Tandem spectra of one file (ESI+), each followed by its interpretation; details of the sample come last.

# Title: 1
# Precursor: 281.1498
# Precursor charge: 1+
147.092 <2> C9H11N2+ loss of C5H10O4
165.102 <2> C9H13N2O+ loss of C5H8O3
221.129 <2> C12H17N2O2+ loss of C2H4O2
235.144 <2> C13H19N2O2+ loss of CH2O2
245.128 <17> C14H17N2O2+ loss of 2 H2O
249.123 <3> C13H17N2O3+ loss of CH4O
263.104 <4>
263.139 <20> C14H19N2O3+ loss of H2O
264.124 <2> C14H18NO4+ loss of NH3
281.151 <100> C14H21N2O4+ precursor
Assignment: Ion formula C14H21N2O4+; adduct and structure open. Estimated probability 0.99. It comes off at 0.6 min.

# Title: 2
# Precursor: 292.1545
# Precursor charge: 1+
87.045 <2> C4H7O2+
98.061 <2> C5H8NO+ loss of C11H14O3
116.071 <2> C5H10NO2+ loss of C11H12O2
130.087 <6> C6H12NO2+ loss of C10H10O2
232.134 <3> C14H18NO2+ loss of C2H4O2
246.113 <2> C14H16NO3+ loss of C2H6O
264.123 <2> C14H18NO4+ loss of C2H4
274.107 <2>
274.145 <3> C16H20NO3+ loss of H2O
292.155 <100> C16H22NO4+ precursor
Assignment: Ion formula C16H22NO4+; adduct and structure open. Estimated probability 0.98. It comes off at 0.7 min.

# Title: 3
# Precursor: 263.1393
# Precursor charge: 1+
126.055 <2> C6H8NO2+ loss of C8H11NO
203.085 <2>
203.119 <2> C12H15N2O+ loss of C2H4O2
217.097 <2> C12H13N2O2+ loss of C2H6O
217.137 <2>
231.113 <9> C13H15N2O2+ loss of CH4O
231.134 <2>
245.094 <3>
245.129 <10> C14H17N2O2+ loss of H2O
263.140 <100> C14H19N2O3+ precursor
Assignment: Ion formula C14H19N2O3+; adduct and structure open. Estimated probability 0.99. It comes off at 0.7 min.

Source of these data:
Source given for the study: environmental samples
Acquired on: Q Exactive
Preparation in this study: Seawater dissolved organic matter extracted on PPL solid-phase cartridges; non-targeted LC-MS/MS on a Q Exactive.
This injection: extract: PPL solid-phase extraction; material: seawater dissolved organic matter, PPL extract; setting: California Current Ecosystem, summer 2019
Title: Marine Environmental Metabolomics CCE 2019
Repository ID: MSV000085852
